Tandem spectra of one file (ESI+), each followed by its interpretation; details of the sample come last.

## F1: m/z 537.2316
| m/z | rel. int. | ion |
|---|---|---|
| 441.1376 | 6 | C16H21N6O9+ |
| 380.1043 | 6 |  |
| 276.1346 | 25 | C14H18N3O3+ |
| 227.2744 | 5 |  |
| 134.0457 | 8 |  |
| 129.0662 | 10 | C5H9N2O2+ |
| 120.0809 | 100 | C8H10N+ |
| 102.0556 | 6 | C4H8NO2+ |
| 84.0809 | 8 | C5H10N+ |
| 70.0656 | 11 | C4H8N+ |
Result: C23H33N6O9+; most likely C23H32N6O9 as [M+H]+. No structure assigned. It comes off at 1.3 min.

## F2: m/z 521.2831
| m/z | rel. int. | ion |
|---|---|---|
| 262.1484 | 5 |  |
| 261.1446 | 100 | C11H21N2O5+ |
| 244.1177 | 16 | C11H18NO5+ |
| 198.1131 | 12 | C10H16NO3+ |
| 132.1021 | 94 | C6H14NO2+ |
| 130.0500 | 10 | C5H8NO3+ |
| 86.0966 | 74 | C5H12N+ |
| 84.0445 | 13 | C4H6NO+ |
| 70.0655 | 9 | C4H8N+ |
Result: The ion is C22H41N4O10+. It comes off at 1.0 min.

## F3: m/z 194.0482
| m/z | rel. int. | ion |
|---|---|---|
| 176.0379 | 13 | C6H10NO3S+ |
| 158.0274 | 100 | C6H8NO2S+ |
| 153.0410 | 8 |  |
| 146.0272 | 49 | C5H8NO2S+ |
| 136.0620 | 15 |  |
| 130.0323 | 66 | C5H8NOS+ |
| 112.0217 | 39 | C5H6NS+ |
| 100.0217 | 39 | C4H6NS+ |
| 86.0966 | 10 | C5H12N+ |
| 84.0810 | 8 | C5H10N+ |
Result: C6H12NO4S+; most likely C6H11NO4S as [M+H]+. No structure assigned. It comes off at 0.3 min.
Candidates for C6H11NO4S [M+H]+, with the chance of each: 2-(1,2-dihydroxyethyl)-1,3-thiazolidine-4-carboxylic acid, O=C(O)C1CSC(C(O)CO)N1 10%; none of these 90%

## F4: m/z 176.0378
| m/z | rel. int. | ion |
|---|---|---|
| 176.0379 | 100 | C6H10NO3S+ (precursor) |
| 160.0760 | 44 |  |
| 148.0429 | 26 | C5H10NO2S+ |
| 130.0324 | 99 | C5H8NOS+ |
| 116.0708 | 55 | C5H10NO2+ |
| 112.0217 | 36 | C5H6NS+ |
| 86.0061 | 37 | C3H4NS+ |
| 84.0446 | 84 | C4H6NO+ |
| 70.0655 | 91 | C4H8N+ |
| 60.0562 | 52 |  |
Result: The ion is C6H10NO3S+. It comes off at 0.4 min.

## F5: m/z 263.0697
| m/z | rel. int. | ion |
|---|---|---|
| 263.0701 | 12 | C9H15N2O5S+ (precursor) |
| 245.0589 | 9 | C9H13N2O4S+ |
| 170.0273 | 31 | C7H8NO2S+ |
| 160.0430 | 16 | C6H10NO2S+ |
| 142.0323 | 100 | C6H8NOS+ |
| 114.0664 | 12 |  |
| 114.0374 | 8 | C5H8NS+ |
| 85.0286 | 31 | C4H5O2+ |
| 84.0446 | 8 | C4H6NO+ |
| 70.0655 | 9 | C4H8N+ |
Result: C9H15N2O5S+; most likely C9H14N2O5S as [M+H]+. No structure assigned. Class: Carboxylic acids and derivatives. It comes off at 0.5 min.
Candidates for C9H14N2O5S [M+H]+, with the chance of each: O=CCCC(=O)NC(CS)C(=O)NCC(=O)O (in silico) 19%; none of these 81%

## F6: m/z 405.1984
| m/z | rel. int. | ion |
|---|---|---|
| 219.1349 | 43 | C9H19N2O4+ |
| 187.0712 | 23 | C7H11N2O4+ |
| 141.0660 | 29 | C6H9N2O2+ |
| 132.1025 | 23 | C6H14NO2+ |
| 129.1024 | 28 | C6H13N2O+ |
| 86.0967 | 100 | C5H12N+ |
| 84.0810 | 34 | C5H10N+ |
| 74.0604 | 30 | C3H8NO+ |
| 72.0811 | 55 | C4H10N+ |
| 70.0655 | 76 | C4H8N+ |
Result: C16H29N4O8+; most likely C16H28N4O8 as [M+H]+. No structure assigned. It comes off at 1.0 min.

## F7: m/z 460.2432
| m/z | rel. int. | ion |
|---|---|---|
| 260.1602 | 11 | C11H22N3O4+ |
| 173.1287 | 12 | C8H17N2O2+ |
| 147.0766 | 22 | C5H11N2O3+ |
| 129.1021 | 23 | C6H13N2O+ |
| 101.0711 | 12 | C4H9N2O+ |
| 86.0966 | 100 | C5H12N+ |
| 84.0808 | 19 | C5H10N+ |
| 84.0446 | 11 | C4H6NO+ |
| 72.0812 | 41 | C4H10N+ |
| 70.0656 | 64 | C4H8N+ |
Result: C19H34N5O8+; most likely C19H33N5O8 as [M+H]+. No structure assigned. It comes off at 1.2 min.

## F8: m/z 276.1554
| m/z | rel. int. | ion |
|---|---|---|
| 189.1238 | 33 | C8H17N2O3+ |
| 145.0609 | 36 | C5H9N2O3+ |
| 143.1179 | 28 | C7H15N2O+ |
| 132.1021 | 59 | C6H14NO2+ |
| 117.0661 | 32 | C4H9N2O2+ |
| 86.0966 | 100 | C5H12N+ |
| 84.0810 | 29 | C5H10N+ |
| 84.0446 | 28 | C4H6NO+ |
| 70.0655 | 41 | C4H8N+ |
| 60.0449 | 31 | C2H6NO+ |
Result: C11H22N3O5+; most likely C11H21N3O5 as [M+H]+. No structure assigned. It comes off at 0.7 min.
Candidates for C11H21N3O5 [M+H]+, with the chance of each: Ser-Gly-Ile, CCC(C)C(NC(=O)CNC(=O)C(N)CO)C(=O)O 8%; Ser-Gly-Leu, CC(C)CC(NC(=O)CNC(=O)C(N)CO)C(=O)O 8%; none of these 84%

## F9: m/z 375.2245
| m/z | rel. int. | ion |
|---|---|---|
| 205.1186 | 100 | C8H17N2O4+ |
| 173.1285 | 31 | C8H17N2O2+ |
| 171.1134 | 34 | C8H15N2O2+ |
| 159.1130 | 45 | C7H15N2O2+ |
| 143.1182 | 98 | C7H15N2O+ |
| 118.0865 | 27 | C5H12NO2+ |
| 86.0967 | 51 | C5H12N+ |
| 72.0812 | 96 | C4H10N+ |
| 70.0656 | 43 | C4H8N+ |
| 60.0449 | 27 | C2H6NO+ |
Result: C16H31N4O6+; most likely C16H30N4O6 as [M+H]+. No structure assigned. It comes off at 1.3 min.

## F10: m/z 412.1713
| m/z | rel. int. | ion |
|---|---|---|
| 376.1509 | 32 | C18H22N3O6+ |
| 269.1137 | 67 | C12H17N2O5+ |
| 223.1078 | 32 | C11H15N2O3+ |
| 182.0815 | 100 | C9H12NO3+ |
| 169.0610 | 31 | C7H9N2O3+ |
| 165.0550 | 32 | C9H9O3+ |
| 136.0760 | 73 | C8H10NO+ |
| 74.0604 | 38 | C3H8NO+ |
| 70.0657 | 37 | C4H8N+ |
| 60.0450 | 67 | C2H6NO+ |
Result: C18H26N3O8+; most likely C18H25N3O8 as [M+H]+. No structure assigned. It comes off at 1.2 min.

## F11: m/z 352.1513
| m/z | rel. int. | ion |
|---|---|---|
| 223.1082 | 19 | C11H15N2O3+ |
| 166.0867 | 9 | C9H12NO2+ |
| 159.0771 | 6 | C6H11N2O3+ |
| 141.0662 | 5 | C6H9N2O2+ |
| 120.0810 | 100 | C8H10N+ |
| 86.0967 | 9 | C5H12N+ |
| 84.0810 | 6 | C5H10N+ |
| 84.0447 | 9 | C4H6NO+ |
| 72.0811 | 10 | C4H10N+ |
| 70.0656 | 7 | C4H8N+ |
Result: C16H22N3O6+; most likely C16H21N3O6 as [M+H]+. No structure assigned. It comes off at 1.2 min.
Candidates for C16H21N3O6 [M+H]+, with the chance of each: NC(CCC(=O)NC(Cc1ccccc1)C(=O)NCC(=O)O)C(=O)O (in silico) 20%; Glu-Phe-Gly, NC(CCC(=O)O)C(=O)NC(Cc1ccccc1)C(=O)NCC(=O)O 4%; Gly-Phe-Glu, NCC(=O)NC(Cc1ccccc1)C(=O)NC(CCC(=O)O)C(=O)O 3%; none of these 73%

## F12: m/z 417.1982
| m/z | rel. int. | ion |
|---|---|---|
| 147.0766 | 54 | C5H11N2O3+ |
| 130.0500 | 39 | C5H8NO3+ |
| 129.1021 | 12 | C6H13N2O+ |
| 102.0552 | 4 | C4H8NO2+ |
| 101.0712 | 4 |  |
| 86.0966 | 100 | C5H12N+ |
| 84.0810 | 9 | C5H10N+ |
| 84.0448 | 13 | C4H6NO+ |
| 72.0812 | 17 | C4H10N+ |
| 70.0655 | 21 | C4H8N+ |
Result: C17H29N4O8+; most likely C17H28N4O8 as [M+H]+. No structure assigned. It comes off at 1.2 min.

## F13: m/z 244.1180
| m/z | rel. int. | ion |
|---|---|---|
| 244.1182 | 81 | C11H18NO5+ (precursor) |
| 198.1127 | 100 | C10H16NO3+ |
| 169.0861 | 51 | C9H13O3+ |
| 142.0502 | 45 | C6H8NO3+ |
| 129.1024 | 16 |  |
| 114.0665 | 42 |  |
| 86.0967 | 52 | C5H12N+ |
| 84.0810 | 15 | C5H10N+ |
| 70.0655 | 20 | C4H8N+ |
| 69.0703 | 16 | C5H9+ |
Result: The ion is C11H18NO5+. It comes off at 1.0 min.

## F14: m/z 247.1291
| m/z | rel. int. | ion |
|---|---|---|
| 247.1303 | 15 | C10H19N2O5+ (precursor) |
| 230.1026 | 15 | C10H16NO5+ |
| 184.0971 | 27 | C9H14NO3+ |
| 156.1021 | 5 | C8H14NO2+ |
| 130.0501 | 18 | C5H8NO3+ |
| 118.0864 | 77 | C5H12NO2+ |
| 86.0966 | 5 | C5H12N+ |
| 84.0446 | 43 | C4H6NO+ |
| 72.0811 | 100 | C4H10N+ |
| 70.0655 | 18 | C4H8N+ |
Result: The ion is C10H19N2O5+. May be an in-source fragment. It comes off at 0.4 min.

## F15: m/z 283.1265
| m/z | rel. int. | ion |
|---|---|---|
| 283.1262 | 100 | C11H20N2NaO5+ (precursor) |
| 265.1154 | 28 | C11H18N2NaO4+ |
| 238.1040 | 13 |  |
| 170.0425 | 12 | C5H9NNaO4+ |
| 154.0841 | 58 | C6H13NNaO2+ |
| 152.0321 | 96 | C5H7NNaO3+ |
| 121.0844 | 9 |  |
| 86.0965 | 14 | C5H12N+ |
| 72.0812 | 21 | C4H10N+ |
| 70.0655 | 20 | C4H8N+ |
Result: C11H20N2NaO5+; most likely C11H20N2O5 as [M+Na]+. No structure assigned. Class: Carboxylic acids and derivatives. It comes off at 1.0 min.
Candidates for C11H20N2O5 [M+Na]+, with the chance of each: gamma-Glutamylleucine, CC(C)CC(NC(=O)CCC(N)C(=O)O)C(=O)O 15%; gamma-Glu-Ile, CCC(C)C(NC(=O)CCC(N)C(=O)O)C(=O)O 6%; none of these 79%

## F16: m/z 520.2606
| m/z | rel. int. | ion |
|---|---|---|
| 288.1190 | 42 | C11H18N3O6+ |
| 270.1088 | 63 | C11H16N3O5+ |
| 215.1394 | 32 | C10H19N2O3+ |
| 159.0768 | 36 | C6H11N2O3+ |
| 141.0660 | 91 | C6H9N2O2+ |
| 131.0816 | 21 | C5H11N2O2+ |
| 102.0551 | 100 | C4H8NO2+ |
| 86.0967 | 63 | C5H12N+ |
| 84.0446 | 18 | C4H6NO+ |
| 72.0811 | 24 | C4H10N+ |
Result: C21H38N5O10+; most likely C21H37N5O10 as [M+H]+. No structure assigned. Class: Polypeptides. It comes off at 0.9 min.
Candidates for C21H37N5O10 [M+H]+, with the chance of each: CC(C)CC(NC(=O)C(CCC(=O)O)NC(=O)C(NC(=O)CN)C(C)O)C(=O)NC(C(=O)O)C(C)O (in silico) 14%; none of these 86%

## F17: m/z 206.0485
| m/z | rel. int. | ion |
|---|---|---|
| 206.0484 | 37 | C7H12NO4S+ (precursor) |
| 188.0379 | 23 | C7H10NO3S+ |
| 160.0430 | 22 | C6H10NO2S+ |
| 146.0272 | 100 | C5H8NO2S+ |
| 142.0324 | 73 | C6H8NOS+ |
| 132.0116 | 37 | C4H6NO2S+ |
| 114.0374 | 30 | C5H8NS+ |
| 100.0217 | 81 | C4H6NS+ |
| 86.0061 | 17 | C3H4NS+ |
| 60.0813 | 21 | C3H10N+ |
Result: C7H12NO4S+; most likely C7H11NO4S as [M+H]+. No structure assigned. Class: Carboxylic acids and derivatives. It comes off at 0.7 min.
Candidates for C7H11NO4S [M+H]+, with the chance of each: CC(C(=O)O)C1NC(C(=O)O)CS1 (in silico) 9%; CC(=O)C(O)C1NC(C(=O)O)CS1 (in silico) 6%; none of these 85%

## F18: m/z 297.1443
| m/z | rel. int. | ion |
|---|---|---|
| 297.1442 | 100 | C14H21N2O5+ (precursor) |
| 280.1176 | 11 | C14H18NO5+ |
| 262.1073 | 12 | C14H16NO4+ |
| 234.1129 | 11 | C13H16NO3+ |
| 192.1021 | 39 | C11H14NO2+ |
| 136.0758 | 14 | C8H10NO+ |
| 120.0809 | 13 | C8H10N+ |
| 86.0966 | 14 | C5H12N+ |
| 84.0810 | 22 | C5H10N+ |
| 70.0655 | 15 | C4H8N+ |
Result: Best ion formula, uncertain: C14H21N2O5+. It comes off at 0.6 min.

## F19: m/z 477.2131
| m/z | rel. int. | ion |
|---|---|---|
| 477.2132 | 100 | C18H33N6O7S+ (precursor) |
| 175.1194 | 53 | C6H15N4O2+ |
| 146.0636 | 25 | C6H12NOS+ |
| 116.0708 | 24 | C5H10NO2+ |
| 104.0530 | 25 | C4H10NS+ |
| 102.0551 | 35 | C4H8NO2+ |
| 86.0967 | 24 | C5H12N+ |
| 84.0445 | 20 | C4H6NO+ |
| 72.0812 | 25 | C4H10N+ |
| 70.0655 | 51 | C4H8N+ |
Result: C18H33N6O7S+; most likely C18H32N6O7S as [M+H]+. No structure assigned. It comes off at 0.6 min.
Candidates for C18H32N6O7S [M+H]+, with the chance of each: CSCCC(NC(C)=O)C(=O)NC(CCC(=O)O)C(=O)NC(CCCNC(=N)N)C(=O)O (in silico) 11%; none of these 89%

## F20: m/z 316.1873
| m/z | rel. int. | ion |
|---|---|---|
| 316.1854 | 10 | C14H26N3O5+ (precursor) |
| 229.1551 | 63 | C11H21N2O3+ |
| 216.1235 | 29 | C10H18NO4+ |
| 185.0926 | 37 | C8H13N2O3+ |
| 157.0975 | 60 | C7H13N2O2+ |
| 114.0665 | 9 | C4H8N3O+ |
| 86.0966 | 35 | C5H12N+ |
| 84.0810 | 12 | C5H10N+ |
| 70.0656 | 100 | C4H8N+ |
| 60.0449 | 11 | C2H6NO+ |
Result: C14H26N3O5+; most likely C14H25N3O5 as [M+H]+. No structure assigned. It comes off at 1.3 min.
Candidates for C14H25N3O5 [M+H]+, with the chance of each: Ser-Pro-Ile, CCC(C)C(NC(=O)C1CCCN1C(=O)C(N)CO)C(=O)O 7%; Ser-Pro-Leu, CC(C)CC(NC(=O)C1CCCN1C(=O)C(N)CO)C(=O)O 5%; none of these 88%

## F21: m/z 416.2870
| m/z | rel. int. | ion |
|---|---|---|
| 416.2879 | 62 | C19H38N5O5+ (precursor) |
| 260.1970 | 18 | C12H26N3O3+ |
| 147.1130 | 47 | C6H15N2O2+ |
| 137.0459 | 95 | C5H5N4O+ |
| 130.0865 | 26 | C6H12NO2+ |
| 129.1023 | 73 | C6H13N2O+ |
| 86.0966 | 100 | C5H12N+ |
| 84.0810 | 36 | C5H10N+ |
| 72.0811 | 35 | C4H10N+ |
| 70.0655 | 47 | C4H8N+ |
Result: C19H38N5O5+; most likely C19H37N5O5 as [M+H]+. No structure assigned. Class: Polypeptides. It comes off at 0.5 min.

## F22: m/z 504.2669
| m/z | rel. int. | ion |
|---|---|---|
| 504.2675 | 30 | C21H38N5O9+ (precursor) |
| 243.1339 | 9 | C11H19N2O4+ |
| 226.1193 | 10 | C10H16N3O3+ |
| 129.1024 | 44 | C6H13N2O+ |
| 101.1076 | 9 | C5H13N2+ |
| 86.0966 | 21 | C5H12N+ |
| 84.0810 | 100 | C5H10N+ |
| 84.0448 | 8 | C4H6NO+ |
| 72.0811 | 19 | C4H10N+ |
| 70.0656 | 28 | C4H8N+ |
Result: C21H38N5O9+; most likely C21H37N5O9 as [M+H]+. No structure assigned. It comes off at 0.6 min.
Candidates for C21H37N5O9 [M+H]+, with the chance of each: CC(C)CC(NC(=O)C(CCC(=O)O)NC(=O)C(CC(=O)O)NC(=O)C(N)CCCCN)C(=O)O 30%; CCC(C)C(NC(=O)C(CCC(=O)O)NC(=O)C(CC(=O)O)NC(=O)C(N)CCCCN)C(=O)O (in silico) 5%; none of these 65%

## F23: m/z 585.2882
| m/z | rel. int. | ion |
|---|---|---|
| 351.2020 | 21 |  |
| 323.2086 | 24 | C16H27N4O3+ |
| 252.1344 | 36 | C12H18N3O3+ |
| 197.1288 | 5 | C10H17N2O2+ |
| 169.1342 | 16 | C9H17N2O+ |
| 155.0817 | 100 | C7H11N2O2+ |
| 127.0868 | 91 | C6H11N2O+ |
| 87.0557 | 5 | C3H7N2O+ |
| 86.0968 | 6 | C5H12N+ |
| 70.0655 | 92 | C4H8N+ |
Result: C25H41N6O10+; most likely C25H40N6O10 as [M+H]+. No structure assigned. It comes off at 0.8 min.
Candidates for C25H40N6O10 [M+H]+, with the chance of each: CC(C)C(NC(=O)C1CCCN1C(=O)C1CCCN1C(=O)CN)C(=O)NC(CO)C(=O)NC(CCC(=O)O)C(=O)O (in silico) 21%; none of these 79%

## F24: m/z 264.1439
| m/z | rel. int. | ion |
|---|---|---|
| 246.1339 | 74 | C11H20NO5+ |
| 228.1234 | 71 | C11H18NO4+ |
| 218.1392 | 25 | C10H20NO4+ |
| 200.1284 | 100 | C10H18NO3+ |
| 182.1178 | 24 | C10H16NO2+ |
| 132.1021 | 20 | C6H14NO2+ |
| 131.0579 | 16 |  |
| 122.0714 | 36 |  |
| 86.0966 | 46 | C5H12N+ |
| 85.0286 | 21 | C4H5O2+ |
Result: C11H22NO6+; most likely C11H21NO6 as [M+H]+. No structure assigned. It comes off at 0.4 min.
Candidates for C11H21NO6 [M+H]+, with the chance of each: CC(C)CC(NCC(=O)C(O)C(O)CO)C(=O)O 19%; CC(C)CC(NCC1(O)OCC(O)C1O)C(=O)O (in silico) 6%; none of these 75%

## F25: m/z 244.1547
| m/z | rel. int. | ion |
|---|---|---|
| 244.1542 | 23 | C12H22NO4+ (precursor) |
| 185.0811 | 26 | C9H13O4+ |
| 129.1022 | 16 |  |
| 114.0663 | 28 |  |
| 86.0966 | 35 | C5H12N+ |
| 85.0286 | 100 | C4H5O2+ |
| 84.0809 | 15 | C5H10N+ |
| 83.0495 | 11 | C5H7O+ |
| 72.0812 | 8 | C4H10N+ |
| 70.0655 | 15 | C4H8N+ |
Result: Lipid: CAR 5:1 (C12H21NO4, [M+H]+). It comes off at 1.1 min.

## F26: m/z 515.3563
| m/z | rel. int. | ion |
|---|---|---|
| 270.1806 | 32 | C13H24N3O3+ |
| 246.1808 | 26 | C11H24N3O3+ |
| 171.1131 | 62 | C8H15N2O2+ |
| 147.1131 | 28 | C6H15N2O2+ |
| 143.1179 | 48 | C7H15N2O+ |
| 129.1024 | 90 | C6H13N2O+ |
| 110.0714 | 28 | C5H8N3+ |
| 84.0810 | 56 | C5H10N+ |
| 72.0811 | 100 | C4H10N+ |
| 70.0655 | 99 | C4H8N+ |
Result: C24H47N6O6+; most likely C24H46N6O6 as [M+H]+. No structure assigned. It comes off at 0.6 min.
Candidates for C24H46N6O6 [M+H]+, with the chance of each: CC(N)C(=O)NC(C(=O)NC(C(=O)NC(C(=O)NC(CCCCN)C(=O)O)C(C)C)C(C)C)C(C)C (in silico) 18%; none of these 82%

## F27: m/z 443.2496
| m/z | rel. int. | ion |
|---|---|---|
| 227.1031 | 81 | C10H15N2O4+ |
| 215.1388 | 51 | C10H19N2O3+ |
| 199.1441 | 50 | C10H19N2O2+ |
| 171.1495 | 56 | C9H19N2O+ |
| 152.0575 | 27 | C7H8N2O2+• |
| 136.0760 | 29 | C8H10NO+ |
| 116.0707 | 33 | C5H10NO2+ |
| 86.0966 | 33 | C5H12N+ |
| 72.0812 | 94 | C4H10N+ |
| 70.0656 | 100 | C4H8N+ |
Result: C20H35N4O7+; most likely C20H34N4O7 as [M+H]+. No structure assigned. Class: Carboxylic acids and derivatives. It comes off at 1.4 min.
Candidates for C20H34N4O7 [M+H]+, with the chance of each: CC(C)C(N)C(=O)NC(C(=O)NC(CCC(=O)O)C(=O)N1CCCC1C(=O)O)C(C)C (in silico) 18%; none of these 82%

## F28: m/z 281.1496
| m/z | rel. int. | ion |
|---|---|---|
| 281.1497 | 29 | C14H21N2O4+ (precursor) |
| 173.1290 | 12 | C8H17N2O2+ |
| 136.0759 | 66 | C8H10NO+ |
| 129.1024 | 25 | C6H13N2O+ |
| 120.0810 | 48 | C8H10N+ |
| 86.0966 | 37 | C5H12N+ |
| 84.0810 | 32 | C5H10N+ |
| 84.0447 | 14 | C4H6NO+ |
| 72.0812 | 100 | C4H10N+ |
| 70.0655 | 45 | C4H8N+ |
Result: C14H21N2O4+; most likely C14H20N2O4 as [M+H]+. No structure assigned. Class: Carboxylic acids and derivatives. It comes off at 0.6 min.
Candidates for C14H20N2O4 [M+H]+, with the chance of each: Val-Tyr, CC(C)C(N)C(=O)NC(Cc1ccc(O)cc1)C(=O)O 17%; Tyrosyl-Valine, CC(C)C(NC(=O)C(N)Cc1ccc(O)cc1)C(=O)O 4%; none of these 79%

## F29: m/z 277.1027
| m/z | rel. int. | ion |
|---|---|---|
| 214.0714 | 10 | C9H12NO5+ |
| 148.0606 | 100 | C5H10NO4+ from *NC(CCC(=O)O)C(=O)O |
| 143.1181 | 10 |  |
| 130.0501 | 86 | C5H8NO3+ from *C(=O)CCC(N)C(=O)O |
| 102.0915 | 27 |  |
| 102.0551 | 44 | C4H8NO2+ from *CCC(N)C(=O)O |
| 84.0810 | 15 | C5H10N+ |
| 84.0446 | 94 | C4H6NO+ |
| 72.0812 | 11 |  |
| 70.0655 | 14 | C4H8N+ |
Result: [M+H]+ of .gamma.-Glutamyl-L-glutamic Acid (C10H16N2O7); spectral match. OC(=O)CCC(NC(=O)CCC(N)C(=O)O)C(=O)O. It comes off at 0.3 min.

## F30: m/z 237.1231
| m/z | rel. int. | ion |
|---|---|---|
| 213.9227 | 7 |  |
| 192.0658 | 6 | C10H10NO3+ |
| 172.9535 | 9 |  |
| 167.0903 | 6 |  |
| 166.0866 | 100 | C9H12NO2+ |
| 146.0601 | 21 | C9H8NO+ |
| 129.1022 | 6 | C6H13N2O+ |
| 120.0810 | 85 | C8H10N+ |
| 86.0966 | 12 | C5H12N+ |
| 84.0811 | 7 | C5H10N+ |
Result: C12H17N2O3+; most likely C12H16N2O3 as [M+H]+. No structure assigned. It comes off at 0.9 min.
Candidates for C12H16N2O3 [M+H]+, with the chance of each: Ala-phe, CC(N)C(=O)NC(Cc1ccccc1)C(=O)O 26%; beta-Ala-Phe, NCCC(=O)NC(Cc1ccccc1)C(=O)O 5%; 2-[[2-(methylamino)acetyl]amino]-3-phenylpropanoic acid, CNCC(=O)NC(Cc1ccccc1)C(=O)O (in silico) 3%; none of these 66%

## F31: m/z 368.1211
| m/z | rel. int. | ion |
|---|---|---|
| 252.0730 | 100 | C9H10N5O4+ |
| 234.0622 | 8 | C9H8N5O3+ |
| 206.0668 | 7 |  |
| 162.0778 | 14 | C7H8N5+ |
| 136.0758 | 7 | C8H10NO+ |
| 136.0620 | 10 | C5H6N5+ |
| 86.0965 | 7 | C5H12N+ |
| 84.0811 | 11 | C5H10N+ |
| 72.0812 | 9 | C4H10N+ |
| 70.0655 | 17 | C4H8N+ |
Result: C14H18N5O7+; most likely C14H17N5O7 as [M+H]+. No structure assigned. Class: Purine nucleosides. It comes off at 0.6 min.
Candidates for C14H17N5O7 [M+H]+, with the chance of each: O=C(O)CC(Nc1ncnc2c1ncn2C1CC(O)C(CO)O1)C(=O)O (in silico) 22%; none of these 78%

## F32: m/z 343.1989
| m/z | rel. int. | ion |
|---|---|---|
| 309.1449 | 17 |  |
| 267.1342 | 12 | C13H19N2O4+ |
| 229.1548 | 18 | C11H21N2O3+ |
| 155.0819 | 10 | C7H11N2O2+ |
| 129.1026 | 11 | C6H13N2O+ |
| 116.0710 | 10 | C5H10NO2+ |
| 86.0967 | 43 | C5H12N+ |
| 84.0811 | 16 | C5H10N+ |
| 72.0813 | 18 | C4H10N+ |
| 70.0656 | 100 | C4H8N+ |
Result: C15H27N4O5+; most likely C15H26N4O5 as [M+H]+. No structure assigned. It comes off at 1.3 min.

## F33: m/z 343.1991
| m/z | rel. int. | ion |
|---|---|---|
| 230.1138 | 13 | C9H16N3O4+ |
| 209.0923 | 22 | C10H13N2O3+ |
| 201.1236 | 17 | C9H17N2O3+ |
| 181.0974 | 26 | C9H13N2O2+ |
| 118.0864 | 24 | C5H12NO2+ |
| 116.0708 | 45 | C5H10NO2+ |
| 86.0966 | 18 | C5H12N+ |
| 84.0810 | 15 | C5H10N+ |
| 72.0811 | 54 | C4H10N+ |
| 70.0655 | 100 | C4H8N+ |
Result: C15H27N4O5+; most likely C15H26N4O5 as [M+H]+. No structure assigned. It comes off at 0.5 min.

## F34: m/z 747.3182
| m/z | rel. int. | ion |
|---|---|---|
| 244.0927 | 56 | C9H14N3O5+ |
| 227.0673 | 44 | C9H11N2O5+ |
| 187.0717 | 100 | C7H11N2O4+ |
| 159.0767 | 58 | C6H11N2O3+ |
| 141.0660 | 46 | C6H9N2O2+ |
| 133.0609 | 28 | C4H9N2O3+ |
| 118.0864 | 31 | C5H12NO2+ |
| 102.0552 | 66 | C4H8NO2+ |
| 101.0712 | 32 | C4H9N2O+ |
| 84.0446 | 51 | C4H6NO+ |
Result: The ion is best explained as C25H55N4O19S+. It comes off at 0.6 min.

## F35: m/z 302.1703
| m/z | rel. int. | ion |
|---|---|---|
| 215.1395 | 26 | C10H19N2O3+ |
| 166.0866 | 25 | C9H12NO2+ |
| 157.0974 | 24 | C7H13N2O2+ |
| 137.0460 | 69 |  |
| 129.1024 | 57 | C6H13N2O+ |
| 120.0810 | 35 | C8H10N+ |
| 86.0966 | 83 | C5H12N+ |
| 84.0810 | 47 | C5H10N+ |
| 72.0811 | 100 | C4H10N+ |
| 70.0655 | 98 | C4H8N+ |
Result: C13H24N3O5+; most likely C13H23N3O5 as [M+H]+. No structure assigned. It comes off at 0.5 min.
Candidates for C13H23N3O5 [M+H]+, with the chance of each: Ser-Pro-Val, CC(C)C(NC(=O)C1CCCN1C(=O)C(N)CO)C(=O)O 15%; Ser-Val-Pro, CC(C)C(NC(=O)C(N)CO)C(=O)N1CCCC1C(=O)O 10%; Pro-Ser-Val, CC(C)C(NC(=O)C(CO)NC(=O)C1CCCN1)C(=O)O 7%; none of these 68%

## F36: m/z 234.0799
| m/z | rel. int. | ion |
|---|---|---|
| 211.9416 | 26 |  |
| 210.9510 | 13 |  |
| 193.9304 | 28 |  |
| 188.9242 | 13 |  |
| 188.0743 | 100 | C8H14NO2S+ |
| 142.0690 | 20 | C7H12NS+ |
| 130.0863 | 29 | C6H12NO2+ |
| 105.0006 | 12 | C3H5O2S+ |
| 88.0396 | 14 | C3H6NO2+ |
| 84.0810 | 27 | C5H10N+ |
Result: C9H16NO4S+; most likely C9H15NO4S as [M+H]+. No structure assigned. It comes off at 1.0 min.
Candidates for C9H15NO4S [M+H]+, with the chance of each: CC(C)CC1(C(=O)O)NC(C(=O)O)CS1 (in silico) 17%; CCCCC1NC(C(=O)O)C(C(=O)O)S1 (in silico) 3%; none of these 80%

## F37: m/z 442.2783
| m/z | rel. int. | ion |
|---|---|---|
| 442.2777 | 100 | C19H36N7O5+ (precursor) |
| 255.1456 | 36 | C11H19N4O3+ |
| 175.1194 | 17 | C6H15N4O2+ |
| 169.0976 | 13 | C8H13N2O2+ |
| 143.1182 | 20 | C7H15N2O+ |
| 140.0819 | 15 | C6H10N3O+ |
| 116.0707 | 13 | C5H10NO2+ |
| 115.0867 | 12 | C5H11N2O+ |
| 86.0966 | 17 | C5H12N+ |
| 70.0655 | 90 | C4H8N+ |
Result: C19H36N7O5+; most likely C19H35N7O5 as [M+H]+. No structure assigned. Class: Polypeptides. It comes off at 0.6 min.

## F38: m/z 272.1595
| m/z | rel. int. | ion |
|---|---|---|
| 272.1612 | 9 | C12H22N3O4+ (precursor) |
| 215.1395 | 17 | C10H19N2O3+ |
| 201.1236 | 14 | C9H17N2O3+ |
| 155.0817 | 43 | C7H11N2O2+ |
| 127.0868 | 72 | C6H11N2O+ |
| 120.0809 | 30 | C8H10N+ |
| 86.0966 | 13 | C5H12N+ |
| 84.0810 | 13 | C5H10N+ |
| 72.0811 | 12 | C4H10N+ |
| 70.0655 | 100 | C4H8N+ |
Result: C12H22N3O4+; most likely C12H21N3O4 as [M+H]+. No structure assigned. It comes off at 0.5 min.
Candidates for C12H21N3O4 [M+H]+, with the chance of each: Gly-Pro-Val, CC(C)C(NC(=O)C1CCCN1C(=O)CN)C(=O)O 14%; none of these 86%
